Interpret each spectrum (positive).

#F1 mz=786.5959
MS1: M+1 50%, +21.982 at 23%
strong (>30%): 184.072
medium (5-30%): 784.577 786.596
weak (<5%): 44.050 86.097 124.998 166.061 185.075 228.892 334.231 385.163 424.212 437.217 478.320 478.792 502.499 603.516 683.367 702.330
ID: phosphatidylcholine; PC 36:2; C44H84NO8P; [M+H]+. Only the total of carbons and double bonds is known. Elutes at 697 s. CE 20.
Peaks:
  m/z 86.097 C5H12N+
  m/z 184.072 C5H15NO4P+
  m/z 786.596 C44H85NO8P+ (precursor)

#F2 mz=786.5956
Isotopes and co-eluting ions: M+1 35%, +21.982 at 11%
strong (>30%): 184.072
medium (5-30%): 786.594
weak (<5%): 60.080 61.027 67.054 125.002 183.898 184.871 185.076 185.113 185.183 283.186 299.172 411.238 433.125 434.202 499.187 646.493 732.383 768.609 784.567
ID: Lipid: PC 36:2 (C44H84NO8P, [M+H]+). Only the total of carbons and double bonds is known. Elutes at 710 s. CE 20.
Peaks:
  m/z 184.072 C5H15NO4P+
  m/z 786.594 C44H85NO8P+ (precursor)

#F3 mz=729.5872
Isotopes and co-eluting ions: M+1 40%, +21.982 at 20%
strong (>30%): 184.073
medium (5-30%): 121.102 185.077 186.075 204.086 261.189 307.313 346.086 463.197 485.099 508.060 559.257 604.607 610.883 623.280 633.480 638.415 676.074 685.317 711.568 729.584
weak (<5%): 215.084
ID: [M+H]+ of SM 36:2;O2, C41H81N2O6P (rule-based lipid annotation). Elutes at 711 s. CE 20.
Peaks:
  m/z 184.073 C5H15NO4P+
  m/z 215.084 C17H11+
  m/z 729.584 C41H82N2O6P+ (precursor)

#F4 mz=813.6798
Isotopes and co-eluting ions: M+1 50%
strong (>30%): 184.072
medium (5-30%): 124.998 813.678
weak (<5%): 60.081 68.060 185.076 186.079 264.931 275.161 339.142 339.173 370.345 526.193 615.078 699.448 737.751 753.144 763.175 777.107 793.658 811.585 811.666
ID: Fragments are those of a sphingomyelin. Mass fits SM 42:2;O2, C47H93N2O6P, as [M+H]+. Elutes at 699 s. CE 20.
Peaks:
  m/z 124.998 C4HN2O3+
  m/z 184.072 C5H15NO4P+
  m/z 813.678 C47H94N2O6P+ (precursor)

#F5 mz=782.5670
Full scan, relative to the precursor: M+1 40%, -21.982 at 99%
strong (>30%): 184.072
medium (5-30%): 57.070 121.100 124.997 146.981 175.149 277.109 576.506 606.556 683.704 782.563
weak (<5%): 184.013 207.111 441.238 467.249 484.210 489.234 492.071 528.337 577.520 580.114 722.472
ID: C44H81NO8P+; most likely C44H80NO8P as [M+H]+. No structure assigned. Likely class: Glycerophospholipids. Elutes at 709 s. CE 20.
Peaks:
  m/z 57.070 C4H9+
  m/z 121.100 C9H13+
  m/z 184.072 C5H15NO4P+
  m/z 441.238 C23H38O6P+
  m/z 782.563 C44H81NO8P+ (precursor)

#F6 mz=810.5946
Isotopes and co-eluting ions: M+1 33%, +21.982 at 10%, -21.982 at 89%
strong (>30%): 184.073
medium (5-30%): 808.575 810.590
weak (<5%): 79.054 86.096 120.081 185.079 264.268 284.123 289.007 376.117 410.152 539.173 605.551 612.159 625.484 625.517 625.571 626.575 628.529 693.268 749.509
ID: PC 38:4, C46H84NO8P, [M+H]+; phosphatidylcholine by its class-specific fragments. Elutes at 715 s. CE 20.
Peaks:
  m/z 79.054 C6H7+
  m/z 184.073 C5H15NO4P+
  m/z 810.590 C46H85NO8P+ (precursor)

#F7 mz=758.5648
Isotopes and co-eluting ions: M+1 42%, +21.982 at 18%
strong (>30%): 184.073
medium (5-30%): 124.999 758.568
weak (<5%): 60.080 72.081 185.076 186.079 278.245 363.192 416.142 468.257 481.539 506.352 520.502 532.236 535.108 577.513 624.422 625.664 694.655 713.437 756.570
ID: PC 34:2, C42H80NO8P, [M+H]+; phosphatidylcholine by its class-specific fragments. Elutes at 704 s. CE 20.
Peaks:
  m/z 124.999 C2H6O4P+
  m/z 184.073 C5H15NO4P+
  m/z 758.568 C42H81NO8P+ (precursor)

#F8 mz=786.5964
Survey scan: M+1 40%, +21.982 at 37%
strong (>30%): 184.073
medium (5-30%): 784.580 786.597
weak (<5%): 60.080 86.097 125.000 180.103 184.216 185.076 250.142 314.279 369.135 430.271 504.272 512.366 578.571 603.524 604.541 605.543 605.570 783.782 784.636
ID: Fragments are those of a phosphatidylcholine. Mass fits PC 36:2, C44H84NO8P, as [M+H]+. Elutes at 711 s. CE 20.
Peaks:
  m/z 184.073 C5H15NO4P+
  m/z 786.597 C44H85NO8P+ (precursor)

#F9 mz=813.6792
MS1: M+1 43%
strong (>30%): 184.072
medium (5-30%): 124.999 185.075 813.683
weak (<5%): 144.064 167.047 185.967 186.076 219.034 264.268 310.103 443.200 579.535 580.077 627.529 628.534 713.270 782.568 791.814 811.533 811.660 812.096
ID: SM 42:2;O2, C47H93N2O6P, [M+H]+; sphingomyelin by its class-specific fragments. Elutes at 711 s. CE 20.
Peaks:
  m/z 184.072 C5H15NO4P+
  m/z 813.683 C47H94N2O6P+ (precursor)

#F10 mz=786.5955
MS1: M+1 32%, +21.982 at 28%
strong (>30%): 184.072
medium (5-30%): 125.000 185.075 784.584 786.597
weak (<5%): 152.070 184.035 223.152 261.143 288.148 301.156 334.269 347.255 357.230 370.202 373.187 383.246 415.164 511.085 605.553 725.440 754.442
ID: Lipid: PC 36:2 (C44H84NO8P, [M+H]+). Elutes at 713 s. CE 20.
Peaks:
  m/z 125.000 C2H6O4P+
  m/z 184.072 C5H15NO4P+
  m/z 786.597 C44H85NO8P+ (precursor)

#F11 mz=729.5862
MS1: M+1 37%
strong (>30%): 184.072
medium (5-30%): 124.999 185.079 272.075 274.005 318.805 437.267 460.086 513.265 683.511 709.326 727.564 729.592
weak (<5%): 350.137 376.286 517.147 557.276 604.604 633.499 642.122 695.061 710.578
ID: Level 3: SM 36:2;O2 | C41H81N2O6P | [M+H]+. Only the total of carbons and double bonds is known. Elutes at 710 s. CE 20.
Peaks:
  m/z 124.999 C2H6O4P+
  m/z 184.072 C5H15NO4P+
  m/z 633.499 C39H70O4P+
  m/z 729.592 C41H82N2O6P+ (precursor)

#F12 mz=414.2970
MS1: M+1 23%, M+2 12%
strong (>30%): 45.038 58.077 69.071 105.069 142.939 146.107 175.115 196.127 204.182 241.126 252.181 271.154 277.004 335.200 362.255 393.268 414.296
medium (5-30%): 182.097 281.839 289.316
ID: No confident match or formula. Elutes at 715 s. CE 20.

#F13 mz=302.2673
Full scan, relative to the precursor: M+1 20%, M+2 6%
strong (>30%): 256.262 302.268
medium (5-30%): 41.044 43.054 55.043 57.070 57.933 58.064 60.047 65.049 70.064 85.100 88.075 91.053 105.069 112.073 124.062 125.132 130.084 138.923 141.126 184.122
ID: Composition C17H36NO3+; not identified further. Elutes at 698 s. CE 20.
Peaks:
  m/z 43.054 C3H7+
  m/z 57.070 C4H9+
  m/z 58.064 C3H8N+
  m/z 70.064 C4H8N+
  m/z 85.100 C6H13+
  m/z 88.075 C4H10NO+
  m/z 91.053 C7H7+
  m/z 105.069 C8H9+
  m/z 125.132 C9H17+
  m/z 141.126 C9H17O+
  m/z 256.262 C16H34NO+
  m/z 302.268 C17H36NO3+ (precursor)

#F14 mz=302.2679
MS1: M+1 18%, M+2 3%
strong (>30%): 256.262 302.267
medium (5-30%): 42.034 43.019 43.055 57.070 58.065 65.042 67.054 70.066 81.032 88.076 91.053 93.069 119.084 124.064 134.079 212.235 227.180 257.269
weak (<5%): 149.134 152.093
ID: Composition C17H36NO3+; not identified further. Likely class: Carboxylic acids and derivatives. Elutes at 698 s. CE 20.
Peaks:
  m/z 42.034 C2H4N+
  m/z 43.055 C3H7+
  m/z 57.070 C4H9+
  m/z 58.065 C3H8N+
  m/z 67.054 C5H7+
  m/z 70.066 C4H8N+
  m/z 88.076 C4H10NO+
  m/z 91.053 C7H7+
  m/z 93.069 C7H9+
  m/z 256.262 C16H34NO+
  m/z 302.267 C17H36NO3+ (precursor)

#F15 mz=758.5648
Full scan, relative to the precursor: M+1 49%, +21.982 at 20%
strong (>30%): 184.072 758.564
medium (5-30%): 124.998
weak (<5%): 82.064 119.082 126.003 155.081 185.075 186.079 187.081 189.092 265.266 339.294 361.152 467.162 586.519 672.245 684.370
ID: phosphatidylcholine; PC 34:2; C42H80NO8P; [M+H]+. Elutes at 704 s. CE 20.
Peaks:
  m/z 184.072 C5H15NO4P+
  m/z 758.564 C42H81NO8P+ (precursor)

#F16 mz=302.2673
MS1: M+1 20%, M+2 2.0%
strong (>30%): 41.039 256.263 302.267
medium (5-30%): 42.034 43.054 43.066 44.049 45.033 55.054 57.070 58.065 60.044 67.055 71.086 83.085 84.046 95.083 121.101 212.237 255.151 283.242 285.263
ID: C17H36NO3+; most likely C17H35NO3 as [M+H]+. No structure assigned. Elutes at 703 s. CE 20.
Peaks:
  m/z 41.039 C3H5+
  m/z 42.034 C2H4N+
  m/z 43.054 C3H7+
  m/z 44.049 C2H6N+
  m/z 45.033 C2H5O+
  m/z 55.054 C4H7+
  m/z 57.070 C4H9+
  m/z 58.065 C3H8N+
  m/z 60.044 C2H6NO+
  m/z 67.055 C5H7+
  m/z 71.086 C5H11+
  m/z 83.085 C6H11+
  m/z 121.101 C9H13+
  m/z 212.237 C14H30N+
  m/z 256.263 C16H34NO+
  m/z 302.267 C17H36NO3+ (precursor)

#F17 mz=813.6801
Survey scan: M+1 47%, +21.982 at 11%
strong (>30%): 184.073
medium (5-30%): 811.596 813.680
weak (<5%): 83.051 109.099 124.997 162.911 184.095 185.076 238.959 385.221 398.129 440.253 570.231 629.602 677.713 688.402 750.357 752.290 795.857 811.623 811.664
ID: SM 42:2;O2, C47H93N2O6P, [M+H]+; sphingomyelin by its class-specific fragments. Elutes at 700 s. CE 20.
Peaks:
  m/z 184.073 C5H15NO4P+
  m/z 813.680 C47H94N2O6P+ (precursor)

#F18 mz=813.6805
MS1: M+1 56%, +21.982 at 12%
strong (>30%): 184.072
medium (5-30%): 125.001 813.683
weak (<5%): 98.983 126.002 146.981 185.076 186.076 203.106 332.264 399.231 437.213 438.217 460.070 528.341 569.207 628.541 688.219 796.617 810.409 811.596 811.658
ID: SM 42:2;O2, C47H93N2O6P, [M+H]+; sphingomyelin by its class-specific fragments. Elutes at 699 s. CE 20.
Peaks:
  m/z 184.072 C5H15NO4P+
  m/z 813.683 C47H94N2O6P+ (precursor)

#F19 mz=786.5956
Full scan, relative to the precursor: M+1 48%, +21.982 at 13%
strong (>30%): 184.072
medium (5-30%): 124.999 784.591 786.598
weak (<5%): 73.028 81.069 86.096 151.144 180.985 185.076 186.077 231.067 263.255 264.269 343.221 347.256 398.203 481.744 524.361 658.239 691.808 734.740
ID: Fragments are those of a phosphatidylcholine. Mass fits PC 36:2, C44H84NO8P, as [M+H]+. Elutes at 714 s. CE 20.
Peaks:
  m/z 124.999 C2H6O4P+
  m/z 184.072 C5H15NO4P+
  m/z 786.598 C44H85NO8P+ (precursor)

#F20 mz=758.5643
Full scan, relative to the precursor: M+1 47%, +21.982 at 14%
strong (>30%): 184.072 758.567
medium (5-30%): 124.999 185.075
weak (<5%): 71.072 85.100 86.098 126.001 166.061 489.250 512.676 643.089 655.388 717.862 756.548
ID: Fragments are those of a phosphatidylcholine. Mass fits PC 34:2, C42H80NO8P, as [M+H]+. Sum composition; the individual chains are not resolved. Elutes at 703 s. CE 20.
Peaks:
  m/z 124.999 C2H6O4P+
  m/z 184.072 C5H15NO4P+
  m/z 758.567 C42H81NO8P+ (precursor)

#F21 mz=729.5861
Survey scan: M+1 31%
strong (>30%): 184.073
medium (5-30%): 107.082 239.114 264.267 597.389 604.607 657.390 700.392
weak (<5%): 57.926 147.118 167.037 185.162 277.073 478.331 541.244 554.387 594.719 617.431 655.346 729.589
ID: Lipid: SM 36:2;O2 (C41H81N2O6P, [M+H]+). Elutes at 710 s. CE 20.
Peaks:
  m/z 184.073 C5H15NO4P+
  m/z 239.114 C8H20N2O4P+
  m/z 264.267 C18H34N+
  m/z 729.589 C41H82N2O6P+ (precursor)

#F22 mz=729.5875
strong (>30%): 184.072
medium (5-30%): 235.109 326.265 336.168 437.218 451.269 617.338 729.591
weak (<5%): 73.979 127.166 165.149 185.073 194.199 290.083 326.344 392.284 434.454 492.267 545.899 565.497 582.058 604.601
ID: Lipid SM 36:2;O2 (C41H81N2O6P, [M+H]+); chains and positions are not fixed. Elutes at 707 s. CE 20.
Peaks:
  m/z 184.072 C5H15NO4P+
  m/z 235.109 C10H20O4P+
  m/z 604.601 C40H78NO2+
  m/z 729.591 C41H82N2O6P+ (precursor)

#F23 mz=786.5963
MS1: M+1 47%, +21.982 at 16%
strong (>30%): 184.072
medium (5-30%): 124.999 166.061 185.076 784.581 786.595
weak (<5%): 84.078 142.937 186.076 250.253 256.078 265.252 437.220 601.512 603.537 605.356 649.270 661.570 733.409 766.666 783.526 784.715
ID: [M+H]+ of PC 36:2, C44H84NO8P (rule-based lipid annotation). Sum composition; the individual chains are not resolved. Elutes at 698 s. CE 20.
Peaks:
  m/z 124.999 C2H6O4P+
  m/z 166.061 C5H13NO3P+
  m/z 184.072 C5H15NO4P+
  m/z 786.595 C44H85NO8P+ (precursor)

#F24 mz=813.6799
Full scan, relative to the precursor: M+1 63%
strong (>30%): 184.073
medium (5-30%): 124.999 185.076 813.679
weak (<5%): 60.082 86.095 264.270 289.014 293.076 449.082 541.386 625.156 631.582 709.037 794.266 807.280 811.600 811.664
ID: SM 42:2;O2, C47H93N2O6P, [M+H]+; sphingomyelin by its class-specific fragments. Elutes at 712 s. CE 20.
Peaks:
  m/z 124.999 C2H6O4P+
  m/z 184.073 C5H15NO4P+
  m/z 813.679 C47H94N2O6P+ (precursor)

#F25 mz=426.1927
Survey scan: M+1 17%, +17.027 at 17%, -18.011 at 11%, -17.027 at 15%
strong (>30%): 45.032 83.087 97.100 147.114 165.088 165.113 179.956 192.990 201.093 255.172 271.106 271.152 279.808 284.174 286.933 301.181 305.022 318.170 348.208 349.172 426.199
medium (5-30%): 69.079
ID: Unknown. Elutes at 713 s. CE 20.

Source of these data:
Source: Homo sapiens
MS platform: Bruker TIMS tof MS
Preparation in this study: Urine centrifuged, passed through 10 kDa FASP membrane (filtrate and residue collected) or left untreated, water-diluted; reversed-phase C18 LC, Bruker timsTOF/QTOF, positive mode, auto-MS/MS.
Material: urine
Extract: FASP residue (concentrate)
Run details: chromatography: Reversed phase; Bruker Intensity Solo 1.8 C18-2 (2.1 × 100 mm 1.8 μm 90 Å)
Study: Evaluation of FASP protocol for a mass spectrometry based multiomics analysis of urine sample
